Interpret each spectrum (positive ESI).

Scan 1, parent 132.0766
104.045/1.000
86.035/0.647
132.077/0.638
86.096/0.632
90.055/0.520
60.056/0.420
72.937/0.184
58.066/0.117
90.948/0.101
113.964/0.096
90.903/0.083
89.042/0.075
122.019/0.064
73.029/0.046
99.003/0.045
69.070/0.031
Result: Ion C4H10N3O2+, likely [M+H]+ of C4H9N3O2; structure open. Likely class: Carboxylic acids and derivatives. Confidence 0.95. RT 24 s.
Ranked candidates for C4H9N3O2 [M+H]+: 0.07 CCOC(=O)NN=NC (in silico) | 0.04 ethyl N-(diaminomethylidene)carbamate, CCOC(=O)N=C(N)N | 0.03 CCOC(=O)NC=NN (in silico) | 0.86 something else
Peak assignments: 58.066 C3H8N+ | 73.029 C3H5O2+ | 90.055 C3H8NO2+ | 132.077 C4H10N3O2+ (precursor)

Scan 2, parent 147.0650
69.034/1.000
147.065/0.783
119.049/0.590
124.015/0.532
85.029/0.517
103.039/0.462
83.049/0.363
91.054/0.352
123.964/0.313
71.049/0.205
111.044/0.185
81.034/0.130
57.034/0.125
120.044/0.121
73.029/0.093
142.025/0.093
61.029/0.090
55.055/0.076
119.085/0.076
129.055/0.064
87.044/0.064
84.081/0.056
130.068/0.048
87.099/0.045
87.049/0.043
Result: Composition C6H11O4+; not identified further. Confidence 1.00. RT 26 s.
Peak assignments: 55.055 C4H7+ | 57.034 C3H5O+ | 61.029 C2H5O2+ | 69.034 C4H5O+ | 71.049 C4H7O+ | 73.029 C3H5O2+ | 81.034 C5H5O+ | 83.049 C5H7O+ | 85.029 C4H5O2+ | 87.044 C4H7O2+ | 103.039 C4H7O3+ | 111.044 C6H7O2+ | 129.055 C6H9O3+ | 147.065 C6H11O4+ (precursor)

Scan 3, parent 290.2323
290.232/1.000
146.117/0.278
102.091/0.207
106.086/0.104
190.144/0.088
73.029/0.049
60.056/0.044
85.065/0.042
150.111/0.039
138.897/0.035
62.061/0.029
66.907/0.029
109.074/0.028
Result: Composition C15H32NO4+; not identified further. Confidence 0.99. RT 31 s.
Peak assignments: 62.061 C2H8NO+ | 73.029 C3H5O2+ | 85.065 C5H9O+ | 102.091 C5H12NO+ | 106.086 C4H12NO2+ | 146.117 C7H16NO2+ | 150.111 C6H16NO3+ | 190.144 C9H20NO3+ | 290.232 C15H32NO4+ (precursor)

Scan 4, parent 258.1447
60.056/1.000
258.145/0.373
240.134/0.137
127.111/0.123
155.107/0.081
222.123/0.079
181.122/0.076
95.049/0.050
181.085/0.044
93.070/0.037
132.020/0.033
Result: Composition C11H20N3O4+; not identified further. Another ion of the same compound would help confirm this. Confidence 0.92. RT 32 s.
Peak assignments: 95.049 C6H7O+ | 127.111 C8H15O+ | 155.107 C9H15O2+ | 181.085 C10H13O3+ | 240.134 C11H18N3O3+ | 258.145 C11H20N3O4+ (precursor)

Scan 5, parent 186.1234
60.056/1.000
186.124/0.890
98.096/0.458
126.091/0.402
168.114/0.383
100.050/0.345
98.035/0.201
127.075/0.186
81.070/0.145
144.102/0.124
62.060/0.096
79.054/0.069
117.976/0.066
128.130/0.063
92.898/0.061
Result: Ion C8H16N3O2+, likely [M+H]+ of C8H15N3O2; structure open. Confidence 0.86. RT 41 s.
Peak assignments: 79.054 C6H7+ | 81.070 C6H9+ | 98.035 C3H4N3O+ | 98.096 C6H12N+ | 100.050 C3H6N3O+ | 126.091 C7H12NO+ | 127.075 C7H11O2+ | 144.102 C7H14NO2+ | 168.114 C8H14N3O+ | 186.124 C8H16N3O2+ (precursor)

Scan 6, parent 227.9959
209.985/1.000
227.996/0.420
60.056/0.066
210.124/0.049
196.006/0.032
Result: Formula C8H5NO5S ([M+H]+), rings plus double bonds: 7. No structure assigned. RT 83 s.

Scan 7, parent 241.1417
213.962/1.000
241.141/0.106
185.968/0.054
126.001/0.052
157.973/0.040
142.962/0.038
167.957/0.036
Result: No annotation. RT 91 s.

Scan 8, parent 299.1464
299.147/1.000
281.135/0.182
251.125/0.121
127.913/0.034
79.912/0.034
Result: Composition C13H24NaO6+; not identified further. Confidence 0.95. RT 105 s.
Peak assignments: 251.125 C12H20NaO4+ | 281.135 C13H22NaO5+ | 299.147 C13H24NaO6+ (precursor)

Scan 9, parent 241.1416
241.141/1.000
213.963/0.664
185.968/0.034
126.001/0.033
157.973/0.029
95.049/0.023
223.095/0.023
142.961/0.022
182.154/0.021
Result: No confident match or formula. RT 114 s.

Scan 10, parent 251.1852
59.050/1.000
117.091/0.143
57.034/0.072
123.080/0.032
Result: Composition C12H27O5+; not identified further. Likely class: Organooxygen compounds. Confidence 1.00. RT 174 s.
Peak assignments: 57.034 C3H5O+ | 59.050 C3H7O+ | 117.091 C6H13O2+

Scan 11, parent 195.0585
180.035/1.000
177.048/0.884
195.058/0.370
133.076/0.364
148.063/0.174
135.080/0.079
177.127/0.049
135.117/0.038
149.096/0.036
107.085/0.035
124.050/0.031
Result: Ion C9H11N2OS+, likely [M+H]+ of C9H10N2OS; structure open. Confidence 0.92. RT 177 s.
Peak assignments: 133.076 C8H9N2+ | 148.063 C8H8N2O+• | 177.048 C9H9N2S+ | 180.035 C8H8N2OS+• | 195.058 C9H11N2OS+ (precursor)

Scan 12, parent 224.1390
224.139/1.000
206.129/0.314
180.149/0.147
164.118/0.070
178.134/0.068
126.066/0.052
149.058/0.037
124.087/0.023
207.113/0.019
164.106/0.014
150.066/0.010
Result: Ion C11H18N3O2+, likely [M+H]+ of C11H17N3O2; structure open. Confidence 0.86. RT 179 s.
Peak assignments: 124.087 C6H10N3+ | 126.066 C5H8N3O+ | 149.058 C7H7N3O+• | 164.106 C10H14NO+ | 164.118 C9H14N3+ | 178.134 C10H16N3+ | 180.149 C10H18N3+ | 206.129 C11H16N3O+ | 207.113 C11H15N2O2+ | 224.139 C11H18N3O2+ (precursor)

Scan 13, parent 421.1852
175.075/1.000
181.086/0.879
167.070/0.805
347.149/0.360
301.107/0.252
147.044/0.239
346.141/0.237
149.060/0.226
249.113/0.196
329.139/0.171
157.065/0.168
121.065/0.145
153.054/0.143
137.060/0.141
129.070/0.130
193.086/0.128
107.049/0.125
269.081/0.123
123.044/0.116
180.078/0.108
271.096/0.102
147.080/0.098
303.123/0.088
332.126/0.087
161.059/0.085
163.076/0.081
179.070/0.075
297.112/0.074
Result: Ion C22H29O8+, likely [M+H]+ of C22H28O8; structure open. Confidence 0.84. RT 180 s.
Peak assignments: 107.049 C7H7O+ | 121.065 C8H9O+ | 123.044 C7H7O2+ | 129.070 C10H9+ | 137.060 C8H9O2+ | 147.044 C9H7O2+ | 147.080 C10H11O+ | 149.060 C9H9O2+ | 153.054 C8H9O3+ | 157.065 C11H9O+ | 161.059 C10H9O2+ | 163.076 C10H11O2+ | 167.070 C9H11O3+ | 175.075 C11H11O2+ | 179.070 C10H11O3+ | 180.078 C10H12O3+• | 181.086 C10H13O3+ | 193.086 C11H13O3+ | 249.113 C14H17O4+ | 271.096 C16H15O4+ | 301.107 C17H17O5+ | 303.123 C17H19O5+ | 329.139 C19H21O5+ | 346.141 C19H22O6+• | 347.149 C19H23O6+

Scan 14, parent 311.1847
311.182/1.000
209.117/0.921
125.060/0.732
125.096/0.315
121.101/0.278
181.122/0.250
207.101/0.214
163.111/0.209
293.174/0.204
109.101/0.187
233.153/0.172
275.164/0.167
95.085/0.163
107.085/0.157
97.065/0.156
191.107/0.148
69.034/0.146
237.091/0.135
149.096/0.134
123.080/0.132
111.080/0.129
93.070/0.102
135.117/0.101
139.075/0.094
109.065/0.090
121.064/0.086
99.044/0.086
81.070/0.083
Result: Not annotated. RT 200 s.

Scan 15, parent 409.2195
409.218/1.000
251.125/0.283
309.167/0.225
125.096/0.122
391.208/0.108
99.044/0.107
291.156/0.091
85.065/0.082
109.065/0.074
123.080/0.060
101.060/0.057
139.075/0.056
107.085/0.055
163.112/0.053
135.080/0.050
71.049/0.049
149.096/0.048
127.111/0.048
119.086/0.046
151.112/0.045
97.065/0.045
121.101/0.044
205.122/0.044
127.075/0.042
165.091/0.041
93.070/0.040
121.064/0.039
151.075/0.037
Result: Ion C20H34NaO7+, likely [M+Na]+ of C20H34O7; structure open. Confidence 0.91. RT 219 s.
Ranked candidates for C20H34O7 [M+Na]+: 0.12 oleandolide, CC1CC2(CO2)C(=O)C(C)C(O)C(C)C(C)OC(=O)C(C)C(O)C(C)C1O | 0.03 CCC1OC(=O)C(C)C(O)C(C)C(O)C(C)=CC(C)C(=O)CC(O)C1(C)O | 0.85 something else
Peak assignments: 71.049 C4H7O+ | 85.065 C5H9O+ | 93.070 C7H9+ | 97.065 C6H9O+ | 99.044 C5H7O2+ | 101.060 C5H9O2+ | 107.085 C8H11+ | 109.065 C7H9O+ | 119.086 C9H11+ | 121.064 C8H9O+ | 121.101 C9H13+ | 123.080 C8H11O+ | 125.096 C8H13O+ | 127.075 C7H11O2+ | 127.111 C8H15O+ | 135.080 C9H11O+ | 139.075 C8H11O2+ | 149.096 C10H13O+ | 151.075 C9H11O2+ | 151.112 C10H15O+ | 163.112 C11H15O+ | 165.091 C10H13O2+ | 205.122 C13H17O2+ | 251.125 C12H20NaO4+ | 291.156 C15H24NaO4+ | 309.167 C15H26NaO5+ | 409.218 C20H34NaO7+ (precursor)

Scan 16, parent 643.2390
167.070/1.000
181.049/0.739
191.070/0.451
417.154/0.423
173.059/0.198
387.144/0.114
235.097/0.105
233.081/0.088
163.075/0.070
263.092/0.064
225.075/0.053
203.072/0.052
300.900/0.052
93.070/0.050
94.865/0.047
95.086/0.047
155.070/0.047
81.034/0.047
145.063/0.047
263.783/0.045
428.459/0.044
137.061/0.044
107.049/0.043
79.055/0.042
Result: Ion C33H39O13+, likely [M+H]+ of C33H38O13; structure open. Likely class: Furanoid lignans. Confidence 0.90. RT 257 s.
Peak assignments: 79.055 C6H7+ | 81.034 C5H5O+ | 93.070 C7H9+ | 95.086 C7H11+ | 107.049 C7H7O+ | 155.070 C8H11O3+ | 163.075 C10H11O2+ | 167.070 C9H11O3+ | 173.059 C11H9O2+ | 181.049 C9H9O4+ | 191.070 C11H11O3+ | 225.075 C11H13O5+ | 233.081 C13H13O4+ | 235.097 C13H15O4+ | 263.092 C14H15O5+ | 387.144 C21H23O7+ | 417.154 C22H25O8+

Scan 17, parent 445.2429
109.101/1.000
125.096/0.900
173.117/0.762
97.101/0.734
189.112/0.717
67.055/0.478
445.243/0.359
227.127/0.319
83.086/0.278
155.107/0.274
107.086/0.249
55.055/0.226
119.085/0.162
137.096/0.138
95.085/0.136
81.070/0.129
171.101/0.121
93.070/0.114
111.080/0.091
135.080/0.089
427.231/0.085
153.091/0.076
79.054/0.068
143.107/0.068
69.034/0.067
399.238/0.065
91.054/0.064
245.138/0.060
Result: Ion C22H37O9+, likely [M+H]+ of C22H36O9; structure open. Confidence 0.73. RT 264 s.
Peak assignments: 55.055 C4H7+ | 67.055 C5H7+ | 69.034 C4H5O+ | 79.054 C6H7+ | 81.070 C6H9+ | 83.086 C6H11+ | 91.054 C7H7+ | 93.070 C7H9+ | 95.085 C7H11+ | 97.101 C7H13+ | 107.086 C8H11+ | 109.101 C8H13+ | 111.080 C7H11O+ | 119.085 C9H11+ | 125.096 C8H13O+ | 135.080 C9H11O+ | 137.096 C9H13O+ | 143.107 C8H15O2+ | 153.091 C9H13O2+ | 155.107 C9H15O2+ | 171.101 C9H15O3+ | 173.117 C9H17O3+ | 189.112 C9H17O4+ | 227.127 C12H19O4+ | 245.138 C12H21O5+ | 399.238 C21H35O7+ | 445.243 C22H37O9+ (precursor)

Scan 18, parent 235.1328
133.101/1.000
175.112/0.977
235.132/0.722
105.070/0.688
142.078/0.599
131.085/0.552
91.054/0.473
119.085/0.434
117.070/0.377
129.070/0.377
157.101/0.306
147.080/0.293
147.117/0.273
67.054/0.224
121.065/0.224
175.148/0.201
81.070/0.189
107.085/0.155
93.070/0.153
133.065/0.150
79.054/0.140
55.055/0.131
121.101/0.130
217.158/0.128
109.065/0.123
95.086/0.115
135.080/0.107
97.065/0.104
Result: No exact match. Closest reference: 1-Oxo-ibuprofen, CC(C)C(=O)c1ccc(C(C)C(=O)O)cc1 ([M+H]+ 221.1172), shifted by +14.0157 (+CH2). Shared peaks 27, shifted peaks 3. Formula C14H18O3, [M+H]+. The link is tentative. RT 272 s.
Peak assignments: 55.055 C4H7+ | 67.054 C5H7+ | 79.054 C6H7+ | 81.070 C6H9+ | 91.054 C7H7+ | 93.070 C7H9+ | 95.086 C7H11+ | 97.065 C6H9O+ | 105.070 C8H9+ | 107.085 C8H11+ | 109.065 C7H9O+ | 117.070 C9H9+ | 119.085 C9H11+ | 121.065 C8H9O+ | 121.101 C9H13+ | 129.070 C10H9+ | 131.085 C10H11+ | 133.101 C10H13+ | 135.080 C9H11O+ | 142.078 C11H10+• | 147.117 C11H15+ | 157.101 C12H13+ | 175.112 C12H15O+ | 235.132 C14H19O3+ (precursor)

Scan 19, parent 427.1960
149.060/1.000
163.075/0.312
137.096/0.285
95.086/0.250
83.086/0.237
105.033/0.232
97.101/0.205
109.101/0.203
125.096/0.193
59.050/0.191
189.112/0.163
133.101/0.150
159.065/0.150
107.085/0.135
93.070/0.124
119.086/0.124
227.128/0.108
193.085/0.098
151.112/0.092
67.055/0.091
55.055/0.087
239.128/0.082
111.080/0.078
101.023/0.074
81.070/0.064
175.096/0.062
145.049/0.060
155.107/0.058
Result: Tentative composition C21H31O9+. Another ion of the same compound would help confirm this. Confidence 0.78. RT 289 s.
Peak assignments: 55.055 C4H7+ | 59.050 C3H7O+ | 67.055 C5H7+ | 81.070 C6H9+ | 83.086 C6H11+ | 93.070 C7H9+ | 95.086 C7H11+ | 97.101 C7H13+ | 101.023 C4H5O3+ | 105.033 C7H5O+ | 107.085 C8H11+ | 109.101 C8H13+ | 111.080 C7H11O+ | 119.086 C9H11+ | 125.096 C8H13O+ | 133.101 C10H13+ | 137.096 C9H13O+ | 145.049 C6H9O4+ | 149.060 C9H9O2+ | 151.112 C10H15O+ | 155.107 C9H15O2+ | 159.065 C7H11O4+ | 163.075 C10H11O2+ | 175.096 C8H15O4+ | 189.112 C9H17O4+ | 193.085 C11H13O3+ | 227.128 C12H19O4+ | 239.128 C13H19O4+

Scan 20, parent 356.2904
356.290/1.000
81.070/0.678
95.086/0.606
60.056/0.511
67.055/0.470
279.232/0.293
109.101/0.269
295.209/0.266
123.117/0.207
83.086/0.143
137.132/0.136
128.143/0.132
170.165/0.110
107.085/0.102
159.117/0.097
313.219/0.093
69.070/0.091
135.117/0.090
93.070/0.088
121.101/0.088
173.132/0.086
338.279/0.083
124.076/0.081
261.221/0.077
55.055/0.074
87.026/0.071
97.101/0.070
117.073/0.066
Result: Ion C19H38N3O3+, likely [M+H]+ of C19H37N3O3; structure open. Confidence 0.78. RT 296 s.
Ranked candidates for C19H37N3O3 [M+H]+: 0.11 NC(N)=NCC(=CC(=O)O)CCCCCCCCCCCCCCO | 0.89 something else
Peak assignments: 55.055 C4H7+ | 67.055 C5H7+ | 69.070 C5H9+ | 81.070 C6H9+ | 83.086 C6H11+ | 93.070 C7H9+ | 95.086 C7H11+ | 97.101 C7H13+ | 107.085 C8H11+ | 109.101 C8H13+ | 121.101 C9H13+ | 123.117 C9H15+ | 124.076 C7H10NO+ | 128.143 C8H18N+ | 135.117 C10H15+ | 137.132 C10H17+ | 159.117 C12H15+ | 170.165 C9H20N3+ | 173.132 C13H17+ | 261.221 C18H29O+ | 279.232 C18H31O2+ | 338.279 C19H36N3O2+ | 356.290 C19H38N3O3+ (precursor)

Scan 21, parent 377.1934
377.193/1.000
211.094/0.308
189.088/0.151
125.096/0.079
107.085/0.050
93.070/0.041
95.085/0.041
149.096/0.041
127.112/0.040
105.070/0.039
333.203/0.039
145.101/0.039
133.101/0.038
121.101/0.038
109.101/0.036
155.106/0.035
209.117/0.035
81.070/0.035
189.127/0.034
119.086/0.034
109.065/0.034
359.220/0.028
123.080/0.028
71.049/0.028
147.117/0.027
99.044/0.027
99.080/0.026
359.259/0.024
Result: Composition C19H30NaO6+; not identified further. Another ion of the same compound would help confirm this. Confidence 0.96. RT 299 s.
Peak assignments: 71.049 C4H7O+ | 81.070 C6H9+ | 93.070 C7H9+ | 95.085 C7H11+ | 99.044 C5H7O2+ | 99.080 C6H11O+ | 105.070 C8H9+ | 107.085 C8H11+ | 109.065 C7H9O+ | 109.101 C8H13+ | 119.086 C9H11+ | 121.101 C9H13+ | 123.080 C8H11O+ | 125.096 C8H13O+ | 127.112 C8H15O+ | 133.101 C10H13+ | 145.101 C11H13+ | 147.117 C11H15+ | 149.096 C10H13O+ | 155.106 C9H15O2+ | 189.088 C10H14NaO2+ | 189.127 C13H17O+ | 209.117 C12H17O3+ | 211.094 C9H16NaO4+ | 333.203 C18H30NaO4+ | 377.193 C19H30NaO6+ (precursor)

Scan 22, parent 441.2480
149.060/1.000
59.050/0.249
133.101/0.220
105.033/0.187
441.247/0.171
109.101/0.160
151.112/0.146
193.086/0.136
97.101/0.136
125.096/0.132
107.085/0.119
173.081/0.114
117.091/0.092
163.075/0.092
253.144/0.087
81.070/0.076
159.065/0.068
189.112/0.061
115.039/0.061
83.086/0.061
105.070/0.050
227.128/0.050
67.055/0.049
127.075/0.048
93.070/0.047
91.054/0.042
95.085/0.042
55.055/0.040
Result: Tentative composition C23H37O8+. May be an in-source fragment. Confidence 0.67. RT 306 s.
Peak assignments: 55.055 C4H7+ | 59.050 C3H7O+ | 67.055 C5H7+ | 81.070 C6H9+ | 83.086 C6H11+ | 91.054 C7H7+ | 93.070 C7H9+ | 95.085 C7H11+ | 97.101 C7H13+ | 105.033 C7H5O+ | 105.070 C8H9+ | 107.085 C8H11+ | 109.101 C8H13+ | 115.039 C5H7O3+ | 117.091 C6H13O2+ | 125.096 C8H13O+ | 127.075 C7H11O2+ | 133.101 C10H13+ | 149.060 C9H9O2+ | 151.112 C10H15O+ | 159.065 C7H11O4+ | 163.075 C10H11O2+ | 173.081 C8H13O4+ | 189.112 C9H17O4+ | 193.086 C11H13O3+ | 227.128 C12H19O4+ | 253.144 C14H21O4+ | 441.247 C23H37O8+ (precursor)

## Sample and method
Source given for the study: environmental samples
Instrument: Q Exactive
Method: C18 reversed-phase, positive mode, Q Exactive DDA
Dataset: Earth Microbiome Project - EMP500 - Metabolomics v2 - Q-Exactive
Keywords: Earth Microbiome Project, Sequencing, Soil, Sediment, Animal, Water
